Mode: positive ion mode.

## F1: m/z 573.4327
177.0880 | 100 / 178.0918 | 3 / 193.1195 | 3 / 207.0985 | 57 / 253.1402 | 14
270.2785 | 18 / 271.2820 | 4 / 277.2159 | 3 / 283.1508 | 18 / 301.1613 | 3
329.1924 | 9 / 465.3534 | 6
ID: No annotation. Retention time: 9.5 min.

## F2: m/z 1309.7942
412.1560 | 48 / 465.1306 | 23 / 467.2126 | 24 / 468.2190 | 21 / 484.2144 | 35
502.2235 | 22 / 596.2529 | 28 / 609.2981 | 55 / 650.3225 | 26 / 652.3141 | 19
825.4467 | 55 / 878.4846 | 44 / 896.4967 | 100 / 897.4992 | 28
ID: No annotation. Retention time: 11.1 min.

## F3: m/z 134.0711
79.0540 | 6 <C6H7+ (CHN3 lost)> / 93.0446 | 5 <C5H5N2+ (C2H3N lost)> / 94.0526 | 3 <C5H6N2+•> / 95.0602 | 2 <C5H7N2+ (C2HN lost)> / 105.0697 | 1
106.0652 | 3 / 107.0490 | 4 / 107.0599 | 2 <C6H7N2+ (HCN lost)> / 107.0850 | 1 / 108.0552 | 1
108.0678 | 2 <C6H8N2+•> / 123.0438 | 2 / 125.0594 | 2 / 134.0710 | 100 <precursor>
ID: Composition C7H8N3+; not identified further. Retention time: 11.9 min.

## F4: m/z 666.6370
60.0446 | 100 <C2H6NO+> / 67.0542 | 35 <C5H7+> / 71.0855 | 19 <C5H11+> / 81.0698 | 39 <C6H9+> / 93.0698 | 18 <C7H9+>
95.0854 | 39 <C7H11+> / 109.1010 | 28 <C8H13+> / 262.2523 | 41 <C18H32N+> / 280.2630 | 39 <C18H34NO+> / 298.2735 | 33 <C18H36NO2+>
337.2725 | 20 <C21H37O3+> / 368.3871 | 19 <C24H50NO+> / 648.6271 | 66 <C42H82NO3+ (H2O lost)> / 666.6387 | 23 <precursor>
ID: Composition C42H84NO4+; not identified further. Retention time: 9.6 min.

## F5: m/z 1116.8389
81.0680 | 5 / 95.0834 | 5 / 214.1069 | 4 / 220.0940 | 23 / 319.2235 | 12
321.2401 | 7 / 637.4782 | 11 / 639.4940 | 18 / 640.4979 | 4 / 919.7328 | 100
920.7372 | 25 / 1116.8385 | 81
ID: Unassigned. Retention time: 11.6 min.

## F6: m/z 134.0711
66.0338 | 1 <C4H4N+ (C3H4N2 lost)> / 79.0541 | 6 <C6H7+ (CHN3 lost)> / 93.0446 | 3 <C5H5N2+ (C2H3N lost)> / 94.0523 | 2 <C5H6N2+•> / 95.0601 | 1 <C5H7N2+ (C2HN lost)>
106.0650 | 2 / 107.0490 | 4 / 107.0602 | 2 <C6H7N2+ (HCN lost)> / 108.0556 | 1 <C5H6N3+ (C2H2 lost)> / 108.0677 | 1 <C6H8N2+•>
123.0440 | 1 / 125.0595 | 1 / 134.0710 | 100 <precursor>
ID: Composition C7H8N3+; not identified further. Retention time: 11.1 min.

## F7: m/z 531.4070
57.0701 | 27 / 69.0699 | 5 / 71.0854 | 24 <C5H11+> / 73.0283 | 22 <C3H5O2+> / 77.0055 | 6 <C2H5OS+>
83.0855 | 5 <C6H11+> / 85.1010 | 16 <C6H13+> / 97.1010 | 8 <C7H13+> / 105.0003 | 100 <C3H5O2S+> / 111.1167 | 6 <C8H15+>
123.0110 | 6 <C3H7O3S+> / 146.0270 | 5 / 345.2090 | 5 <C18H33O4S+ (C12H26O lost)>
ID: [M+H]+ of C30H58O5S; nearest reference CCCCCCCCCCCCOC(=O)CCSCCC(=O)OCCCCCCC(O)CCCCC, or a close isomer. The spectrum does not place double bonds or branches. Retention time: 10.1 min.

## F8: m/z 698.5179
67.0542 | 28 <C5H7+> / 83.0853 | 17 <C6H11+> / 95.0853 | 15 <C7H11+> / 97.1010 | 32 <C7H13+> / 109.1010 | 47 <C8H13+>
125.0958 | 40 <C8H13O+> / 173.1168 | 15 <C9H17O3+> / 189.1117 | 41 <C9H17O4+> / 227.1273 | 100 <C12H19O4+> / 306.2783 | 48 <C20H36NO+>
399.2365 | 49 <C21H35O7+> / 493.3875 | 37 <C30H53O5+> / 509.3825 | 38 <C30H53O6+ (C9H19NO3 lost)> / 663.4803 | 23 <C39H67O8+ (H2O + NH3 lost)>
ID: Composition C39H72NO9+; not identified further. Retention time: 9.5 min.

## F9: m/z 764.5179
81.0698 | 10 <C6H9+> / 86.0962 | 11 <C5H12N+> / 95.0853 | 13 <C7H11+> / 120.9659 | 62 / 164.0079 | 13 <C2H8NNaO4P+>
184.0730 | 100 / 185.0766 | 25 / 186.0774 | 14 / 337.2728 | 14 <C21H37O3+> / 339.2885 | 19 <C21H39O3+>
426.2365 | 22 <C20H38NNaO5P+> / 457.2314 | 25 <C21H39NaO7P+> / 459.2466 | 39 <C21H41NaO7P+> / 764.5121 | 10 <precursor>
ID: Composition C41H76NNaO8P+; not identified further. Another ion of the same compound would help confirm this. Retention time: 9.6 min.

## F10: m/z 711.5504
57.0701 | 15 <C4H9+> / 67.0543 | 25 <C5H7+> / 81.0698 | 20 <C6H9+> / 95.0854 | 30 <C7H11+> / 109.1011 | 39 <C8H13+>
135.1167 | 29 <C10H15+> / 163.1115 | 48 <C11H15O+> / 227.1274 | 72 <C12H19O4+> / 308.1487 | 100 <C16H22NO5+> / 437.2520 | 47
438.2548 | 18 / 467.3721 | 37 <C28H51O5+> / 468.3756 | 20 / 521.3820 | 24 <C31H53O6+ (C9H22N2O2 lost)>
ID: Ion C40H75N2O8+, likely [M+NH4]+ of C40H71NO8; structure open. Retention time: 9.7 min.

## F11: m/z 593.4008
57.0700 | 4 <C4H9+> / 71.0853 | 3 <C5H11+> / 93.0697 | 3 <C7H9+> / 114.0546 | 3 / 167.0700 | 4 <C9H11O3+>
185.0802 | 3 <C9H13O4+> / 194.1169 | 4 / 195.0647 | 4 <C10H11O4+> / 213.0753 | 19 <C10H13O5+> / 277.2159 | 6 <C18H29O2+>
421.2562 | 4 <C22H38NaO6+ (C10H20O2 lost)> / 481.2742 | 10 / 533.3810 | 3 <C30H54NaO6+ (C2H4O2 lost)> / 593.4008 | 100 <precursor>
ID: Ion C32H58NaO8+, likely [M+Na]+ of C32H58O8; structure open. Retention time: 9.6 min.
Possible structures for C32H58O8 [M+Na]+ (probability): tris(2-ethylhexyl) 2-acetyloxypropane-1,2,3-tricarboxylate, CCCCC(CC)COC(=O)CC(CC(=O)OCC(CC)CCCC)(OC(C)=O)C(=O)OCC(CC)CCCC, p=27% | CC(=O)OC(CC(=O)OCCCCCC(C)C)(CC(=O)OCCCCCC(C)C)C(=O)OCCCCCC(C)C, p=10% | not listed, p=63%

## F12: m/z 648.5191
67.0542 | 52 <C5H7+> / 69.0699 | 28 <C5H9+> / 81.0698 | 76 <C6H9+> / 83.0854 | 31 <C6H11+> / 93.0697 | 39 <C7H9+>
95.0854 | 62 <C7H11+> / 107.0855 | 31 <C8H11+> / 109.1010 | 38 <C8H13+> / 121.1010 | 30 <C9H13+> / 135.1167 | 32 <C10H15+>
277.2159 | 60 <C18H29O2+> / 337.2731 | 100 <C21H37O3+> / 351.2523 | 38 <C21H35O4+> / 613.4799 | 73 <C39H65O5+ (H2O + NH3 lost)>
ID: Composition C39H70NO6+; not identified further. Retention time: 10.0 min.

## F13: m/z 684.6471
60.0445 | 90 <C2H6NO+> / 86.0598 | 10 <C4H8NO+> / 252.2673 | 11 <C17H34N+> / 264.2682 | 51 <C18H34N+> / 265.2502 | 15
282.2785 | 100 <C18H36NO+> / 283.2825 | 11 / 300.2890 | 31 <C18H38NO2+> / 308.1484 | 27 / 309.1315 | 14
309.1545 | 10 / 648.6265 | 15 <C42H82NO3+ (2 H2O lost)> / 666.6373 | 90 <C42H84NO4+ (H2O lost)> / 667.6420 | 23
ID: Ion C42H86NO5+, likely [M+H]+ of C42H85NO5; structure open. Likely class: Sphingolipids. Retention time: 9.8 min.

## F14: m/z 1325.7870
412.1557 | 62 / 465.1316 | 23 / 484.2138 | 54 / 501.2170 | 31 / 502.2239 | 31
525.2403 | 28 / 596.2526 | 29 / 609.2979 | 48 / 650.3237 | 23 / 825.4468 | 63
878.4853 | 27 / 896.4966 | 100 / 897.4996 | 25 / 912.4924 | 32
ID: Unknown. Retention time: 10.7 min.

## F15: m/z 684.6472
57.0701 | 13 <C4H9+> / 60.0445 | 97 <C2H6NO+> / 83.0854 | 11 <C6H11+> / 89.0596 | 19 / 95.0854 | 11 <C7H11+>
109.1011 | 12 <C8H13+> / 252.2682 | 11 <C17H34N+> / 264.2681 | 47 <C18H34N+> / 265.2498 | 15 / 282.2786 | 100 <C18H36NO+>
300.2892 | 31 <C18H38NO2+> / 648.6271 | 16 <C42H82NO3+ (2 H2O lost)> / 666.6376 | 75 <C42H84NO4+ (H2O lost)> / 667.6417 | 23
ID: Composition C42H86NO5+; not identified further. Retention time: 9.3 min.

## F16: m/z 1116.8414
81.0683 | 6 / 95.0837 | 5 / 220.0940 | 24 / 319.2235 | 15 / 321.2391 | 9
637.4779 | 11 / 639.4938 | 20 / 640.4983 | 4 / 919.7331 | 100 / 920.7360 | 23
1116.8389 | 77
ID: No confident match or formula. Retention time: 11.1 min.

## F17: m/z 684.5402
60.0445 | 83 <C2H6NO+> / 67.0542 | 51 <C5H7+> / 109.1010 | 88 <C8H13+> / 210.0755 | 29 <C10H12NO4+> / 235.1321 | 29 <C14H19O3+>
264.2679 | 47 <C18H34N+> / 282.2784 | 100 <C18H36NO+> / 300.2886 | 29 <C18H38NO2+> / 309.1322 | 71 <C16H21O6+> / 382.2215 | 30
383.2421 | 29 <C21H35O6+> / 384.2450 | 36 / 494.3961 | 63 <C30H54O5+•> / 666.6378 | 82
ID: [M+H]+ of HexCer 18:1;O2/15:1, C39H73NO8 (rule-based lipid annotation). Double-bond positions are not determined. Retention time: 9.8 min.

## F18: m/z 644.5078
57.0701 | 27 <C4H9+> / 67.0543 | 46 <C5H7+> / 74.0963 | 25 / 95.0853 | 28 <C7H11+> / 97.1010 | 37 <C7H13+>
109.1010 | 100 <C8H13+> / 125.0959 | 38 <C8H13O+> / 173.1169 | 50 <C9H17O3+> / 229.1430 | 58 <C12H21O4+> / 313.2730 | 54 <C19H37O3+>
371.2420 | 66 <C20H35O6+> / 455.3722 | 38 <C27H51O5+ (C9H19NO3 lost)> / 467.3717 | 92 <C28H51O5+ (C8H19NO3 lost)> / 609.4698 | 40 <C36H65O7+ (H2O + NH3 lost)>
ID: Composition C36H70NO8+; not identified further. Retention time: 9.6 min.

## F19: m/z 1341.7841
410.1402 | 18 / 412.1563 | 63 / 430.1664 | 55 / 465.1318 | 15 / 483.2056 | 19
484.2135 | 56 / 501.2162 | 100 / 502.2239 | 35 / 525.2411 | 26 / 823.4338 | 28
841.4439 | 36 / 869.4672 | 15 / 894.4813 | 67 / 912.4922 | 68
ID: No annotation. Retention time: 10.8 min.

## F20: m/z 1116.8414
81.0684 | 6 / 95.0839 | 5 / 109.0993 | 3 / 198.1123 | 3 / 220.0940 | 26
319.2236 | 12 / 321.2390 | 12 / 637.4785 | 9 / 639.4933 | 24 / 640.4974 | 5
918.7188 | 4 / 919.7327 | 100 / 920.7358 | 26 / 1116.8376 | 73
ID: Unknown. Retention time: 9.6 min.

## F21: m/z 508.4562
57.0701 | 29 <C4H9+> / 69.0700 | 5 <C5H9+> / 71.0855 | 30 <C5H11+> / 81.0698 | 7 <C6H9+> / 83.0854 | 8 <C6H11+>
85.1010 | 22 <C6H13+> / 89.0595 | 100 / 95.0854 | 6 <C7H11+> / 97.1011 | 7 <C7H13+> / 130.0862 | 6
133.0857 | 49 / 177.1117 | 10 / 239.1482 | 18 <C10H23O6+> / 491.4295 | 21 <C28H59O6+ (NH3 lost)>
ID: Ion C28H62NO6+, likely [M+NH4]+ of C28H58O6; structure open. Retention time: 9.5 min.
Possible structures for C28H58O6 [M+NH4]+ (probability): 2-[2-[2-[2-(2-octadecoxyethoxy)ethoxy]ethoxy]ethoxy]ethanol, CCCCCCCCCCCCCCCCCCOCCOCCOCCOCCOCCO, p=49% | not listed, p=51%

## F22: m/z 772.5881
67.0542 | 16 <C5H7+> / 81.0698 | 17 <C6H9+> / 95.0852 | 16 <C7H11+> / 109.1012 | 13 <C8H13+> / 193.0860 | 20 <C11H13O3+>
221.0804 | 31 <C12H13O4+> / 239.0907 | 25 <C12H15O5+> / 249.0754 | 22 <C13H13O5+> / 262.2527 | 15 <C18H32N+> / 267.0858 | 87 <C13H15O6+>
285.0962 | 100 <C13H17O7+> / 313.2734 | 35 <C19H37O3+> / 337.2727 | 28 <C21H37O3+> / 341.1585 | 26 <C17H25O7+>
ID: Lipid: MGDG 16:0_18:2 (C43H78O10, [M+NH4]+). Retention time: 10.7 min.

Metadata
MS platform: Q Exactive
Material: fungal culture extract
Run type: medium control
Extract: ethyl acetate
Time: 3 weeks
Method: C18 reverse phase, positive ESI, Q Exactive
Data set: Chemical and Genetic Fungal Diversity
Accession: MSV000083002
